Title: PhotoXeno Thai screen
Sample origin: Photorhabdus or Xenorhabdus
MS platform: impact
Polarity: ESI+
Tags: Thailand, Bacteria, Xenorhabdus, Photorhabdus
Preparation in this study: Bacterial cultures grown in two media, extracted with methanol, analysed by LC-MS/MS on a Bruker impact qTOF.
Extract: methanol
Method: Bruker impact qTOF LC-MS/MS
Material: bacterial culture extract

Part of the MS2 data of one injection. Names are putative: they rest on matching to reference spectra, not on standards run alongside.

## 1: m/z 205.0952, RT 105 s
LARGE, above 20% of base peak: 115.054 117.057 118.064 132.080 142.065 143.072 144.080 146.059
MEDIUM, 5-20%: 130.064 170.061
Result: Level 2: Tryptophan | C11H12N2O2 | [M+H]+ | c12ccccc1[nH]cc2CC(N)C(=O)O. Compound class: Organoheterocyclic compounds > Indoles and derivatives.
Peak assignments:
m/z 115.054 C9H7+ (loss of C2H6N2O2)
m/z 118.064 C8H8N+ (*c1c[nH]c2ccccc12)
m/z 130.064 C9H8N+ indolylmethyl (quinolinium)
m/z 132.080 C9H10N+ (*Cc1c[nH]c2ccccc12)
m/z 142.065 C10H8N+ (loss of CH5NO2)
m/z 144.080 C10H10N+ (loss of CH3NO2)
m/z 146.059 C9H8NO+ (loss of C2H5NO)
m/z 170.061 C11H8NO+ (loss of H2O + NH3)

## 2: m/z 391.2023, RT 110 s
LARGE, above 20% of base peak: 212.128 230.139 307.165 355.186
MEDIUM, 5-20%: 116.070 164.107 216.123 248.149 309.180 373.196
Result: Likely formula C17H30N2O8 ([M+H]+, ion C17H31N2O8+). Likely class: Carboxylic acids and derivatives. Confidence 0.92.
Peak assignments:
m/z 116.070 C5H10NO2+
m/z 164.107 C10H14NO+
m/z 212.128 C11H18NO3+
m/z 216.123 C10H18NO4+
m/z 230.139 C11H20NO4+
m/z 248.149 C11H22NO5+
m/z 307.165 C16H23N2O4+ (loss of CH8O4)
m/z 309.180 C16H25N2O4+ (loss of CH6O4)
m/z 355.186 C17H27N2O6+ (loss of 2 H2O)
m/z 373.196 C17H29N2O7+ (loss of H2O)
Candidates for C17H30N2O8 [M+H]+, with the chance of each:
CC(C)CC(NCC(=O)C(O)C(O)C(O)CO)C(=O)N1CCCC1C(=O)O (in silico), p=17%
CCC(C)C(NCC(=O)C(O)C(O)C(O)CO)C(=O)N1CCCC1C(=O)O (in silico), p=3%
something else, p=80%

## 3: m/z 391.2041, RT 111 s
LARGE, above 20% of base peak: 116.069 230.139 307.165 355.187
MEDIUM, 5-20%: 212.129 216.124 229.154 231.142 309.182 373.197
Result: Likely formula C17H30N2O8 ([M+H]+, ion C17H31N2O8+). Likely class: Carboxylic acids and derivatives. Confidence 0.93.
Peak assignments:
m/z 116.069 C5H10NO2+
m/z 212.129 C11H18NO3+
m/z 216.124 C10H18NO4+
m/z 229.154 C11H21N2O3+
m/z 230.139 C11H20NO4+
m/z 307.165 C16H23N2O4+ (loss of CH8O4)
m/z 309.182 C16H25N2O4+ (loss of CH6O4)
m/z 355.187 C17H27N2O6+ (loss of 2 H2O)
m/z 373.197 C17H29N2O7+ (loss of H2O)
Candidates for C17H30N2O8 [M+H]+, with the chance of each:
CC(C)CC(NCC(=O)C(O)C(O)C(O)CO)C(=O)N1CCCC1C(=O)O (in silico), p=17%
CCC(C)C(NCC(=O)C(O)C(O)C(O)CO)C(=O)N1CCCC1C(=O)O (in silico), p=3%
something else, p=80%

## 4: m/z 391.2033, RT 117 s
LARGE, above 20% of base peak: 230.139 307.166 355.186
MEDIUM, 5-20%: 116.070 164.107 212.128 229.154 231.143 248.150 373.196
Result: Likely formula C17H30N2O8 ([M+H]+, ion C17H31N2O8+). Likely class: Carboxylic acids and derivatives. Confidence 0.94.
Peak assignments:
m/z 116.070 C5H10NO2+
m/z 164.107 C10H14NO+
m/z 212.128 C11H18NO3+
m/z 229.154 C11H21N2O3+
m/z 230.139 C11H20NO4+
m/z 307.166 C16H23N2O4+ (loss of CH8O4)
m/z 355.186 C17H27N2O6+ (loss of 2 H2O)
m/z 373.196 C17H29N2O7+ (loss of H2O)
Candidates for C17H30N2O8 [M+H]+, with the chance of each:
CC(C)CC(NCC(=O)C(O)C(O)C(O)CO)C(=O)N1CCCC1C(=O)O (in silico), p=17%
CCC(C)C(NCC(=O)C(O)C(O)C(O)CO)C(=O)N1CCCC1C(=O)O (in silico), p=3%
something else, p=80%

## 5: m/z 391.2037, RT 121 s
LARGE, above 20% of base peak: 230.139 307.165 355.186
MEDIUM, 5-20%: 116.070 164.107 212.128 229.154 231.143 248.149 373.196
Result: Likely formula C17H30N2O8 ([M+H]+, ion C17H31N2O8+). Likely class: Carboxylic acids and derivatives. Confidence 0.93.
Peak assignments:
m/z 116.070 C5H10NO2+
m/z 164.107 C10H14NO+
m/z 212.128 C11H18NO3+
m/z 229.154 C11H21N2O3+
m/z 230.139 C11H20NO4+
m/z 248.149 C11H22NO5+
m/z 307.165 C16H23N2O4+ (loss of CH8O4)
m/z 355.186 C17H27N2O6+ (loss of 2 H2O)
m/z 373.196 C17H29N2O7+ (loss of H2O)
Candidates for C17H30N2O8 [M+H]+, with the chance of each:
CC(C)CC(NCC(=O)C(O)C(O)C(O)CO)C(=O)N1CCCC1C(=O)O (in silico), p=17%
CCC(C)C(NCC(=O)C(O)C(O)C(O)CO)C(=O)N1CCCC1C(=O)O (in silico), p=3%
something else, p=80%

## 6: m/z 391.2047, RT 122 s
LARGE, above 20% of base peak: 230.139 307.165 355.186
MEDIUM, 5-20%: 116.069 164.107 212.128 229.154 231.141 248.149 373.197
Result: Likely formula C17H30N2O8 ([M+H]+, ion C17H31N2O8+). Likely class: Carboxylic acids and derivatives. Confidence 0.93.
Peak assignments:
m/z 116.069 C5H10NO2+
m/z 164.107 C10H14NO+
m/z 212.128 C11H18NO3+
m/z 229.154 C11H21N2O3+
m/z 230.139 C11H20NO4+
m/z 248.149 C11H22NO5+
m/z 307.165 C16H23N2O4+ (loss of CH8O4)
m/z 355.186 C17H27N2O6+ (loss of 2 H2O)
m/z 373.197 C17H29N2O7+ (loss of H2O)
Candidates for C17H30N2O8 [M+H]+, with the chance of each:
CC(C)CC(NCC(=O)C(O)C(O)C(O)CO)C(=O)N1CCCC1C(=O)O (in silico), p=17%
CCC(C)C(NCC(=O)C(O)C(O)C(O)CO)C(=O)N1CCCC1C(=O)O (in silico), p=3%
something else, p=80%

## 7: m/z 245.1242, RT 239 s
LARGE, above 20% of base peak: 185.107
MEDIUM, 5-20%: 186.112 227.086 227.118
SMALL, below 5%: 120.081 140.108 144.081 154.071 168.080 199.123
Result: Likely formula C14H16N2O2 ([M+H]+, ion C14H17N2O2+). Confidence 0.94.
Peak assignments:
m/z 140.108 C8H14NO+
m/z 168.080 C12H10N+ (loss of C2H7NO2)
m/z 185.107 C12H13N2+ (loss of C2H4O2)
m/z 199.123 C13H15N2+ (loss of CH2O2)
m/z 227.118 C14H15N2O+ (loss of H2O)

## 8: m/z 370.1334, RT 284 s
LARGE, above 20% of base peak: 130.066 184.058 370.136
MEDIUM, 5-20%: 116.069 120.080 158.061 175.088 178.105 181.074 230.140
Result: Likely formula C17H21N3O5 ([M+Na]+, ion C17H21N3NaO5+). Likely class: Carboxylic acids and derivatives. This ion alone may not settle the call. Confidence 0.92.
Peak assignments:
m/z 116.069 C5H10NO2+
m/z 120.080 C8H10N+
m/z 130.066 C9H8N+
m/z 178.105 C7H16NO4+
m/z 370.136 precursor

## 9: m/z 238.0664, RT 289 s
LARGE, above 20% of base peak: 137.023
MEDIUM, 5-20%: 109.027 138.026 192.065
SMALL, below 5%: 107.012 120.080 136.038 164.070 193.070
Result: Likely formula C11H11NO5 ([M+H]+, ion C11H12NO5+). Likely class: Carboxylic acids and derivatives. Confidence 0.98.
Peak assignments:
m/z 109.027 C6H5O2+
m/z 137.023 C7H5O3+
m/z 192.065 C10H10NO3+ (loss of CH2O2)
Candidates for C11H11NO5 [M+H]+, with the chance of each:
CC1OC(c2cccc(O)c2O)=NC1C(=O)O, p=19%
something else, p=81%

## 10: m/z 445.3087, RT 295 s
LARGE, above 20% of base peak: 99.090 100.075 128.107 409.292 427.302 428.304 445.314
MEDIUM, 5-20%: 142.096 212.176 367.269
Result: Composition C20H41N6O5+; not identified further. This ion alone may not settle the call. Confidence 0.92.
Peak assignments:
m/z 99.090 C5H11N2+
m/z 100.075 C5H10NO+
m/z 128.107 C7H14NO+
m/z 142.096 C6H12N3O+
m/z 367.269 C19H35N4O3+ (loss of CH6N2O2)
m/z 409.292 C20H37N6O3+ (loss of 2 H2O)
m/z 427.302 C20H39N6O4+ (loss of H2O)
m/z 445.314 precursor

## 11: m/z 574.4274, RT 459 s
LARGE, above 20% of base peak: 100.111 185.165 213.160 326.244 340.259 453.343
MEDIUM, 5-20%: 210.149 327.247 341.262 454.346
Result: Likely formula C32H55N5O4 ([M+H]+, ion C32H56N5O4+). Likely class: Carboxylic acids and derivatives. Confidence 0.98.
Peak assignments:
m/z 100.111 C6H14N+
m/z 185.165 C10H21N2O+
m/z 210.149 C12H20NO2+
m/z 213.160 C11H21N2O2+
Candidates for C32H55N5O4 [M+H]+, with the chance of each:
CNC(C(=O)NC(C(=O)N(C)C(C(=O)N(C)C(CC(C)C)C(=O)NCCc1ccccc1)C(C)C)C(C)C)C(C)C (in silico), p=11%
Rhabdopeptide 1, CNC(CC(C)C)C(=O)N(C)C(C(=O)NC(C(=O)N(C)C(C(=O)NCCc1ccccc1)C(C)C)C(C)C)C(C)C, p=10%
CCC(C)C(C(=O)NCCc1ccccc1)N(C)C(=O)C(C(C)C)N(C)C(=O)C(NC(=O)C(NC)C(C)C)C(C)C (in silico), p=4%
CNC(CC(C)C)C(=O)NC(C(=O)N(C)C(C(=O)N(C)C(C(=O)NCCc1ccccc1)C(C)C)C(C)C)C(C)C, p=3%
something else, p=72%

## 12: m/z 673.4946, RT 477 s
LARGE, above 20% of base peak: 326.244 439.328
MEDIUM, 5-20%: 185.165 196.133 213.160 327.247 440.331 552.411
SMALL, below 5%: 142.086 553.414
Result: Likely formula C37H64N6O5 ([M+H]+, ion C37H65N6O5+). Likely class: Carboxylic acids and derivatives. Confidence 0.98.
Peak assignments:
m/z 142.086 C7H12NO2+
m/z 185.165 C10H21N2O+
m/z 196.133 C11H18NO2+
m/z 213.160 C11H21N2O2+
Candidates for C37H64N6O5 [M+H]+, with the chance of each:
CNC(C(=O)NC(C(=O)N(C)C(C(=O)N(C)C(C(=O)N(C)C(C(=O)NCCc1ccccc1)C(C)C)C(C)C)C(C)C)C(C)C)C(C)C, p=50%
something else, p=50%

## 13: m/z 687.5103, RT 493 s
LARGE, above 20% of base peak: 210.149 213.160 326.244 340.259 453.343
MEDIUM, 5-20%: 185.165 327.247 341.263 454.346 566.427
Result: Likely formula C38H66N6O5 ([M+H]+, ion C38H67N6O5+). Likely class: Carboxylic acids and derivatives. Confidence 0.96.
Peak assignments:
m/z 185.165 C10H21N2O+
m/z 210.149 C12H20NO2+
m/z 213.160 C11H21N2O2+
Candidates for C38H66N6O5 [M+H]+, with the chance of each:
CNC(C(=O)NC(C(=O)N(C)C(C(=O)N(C)C(C(=O)N(C)C(CC(C)C)C(=O)NCCc1ccccc1)C(C)C)C(C)C)C(C)C)C(C)C (in silico), p=8%
CNC(CC(C)C)C(=O)N(C)C(C(=O)NC(C(=O)N(C)C(C(=O)N(C)C(C(=O)NCCc1ccccc1)C(C)C)C(C)C)C(C)C)C(C)C, p=5%
CNC(CC(C)C)C(=O)NC(C(=O)N(C)C(C(=O)N(C)C(C(=O)N(C)C(C(=O)NCCc1ccccc1)C(C)C)C(C)C)C(C)C)C(C)C, p=5%
something else, p=82%
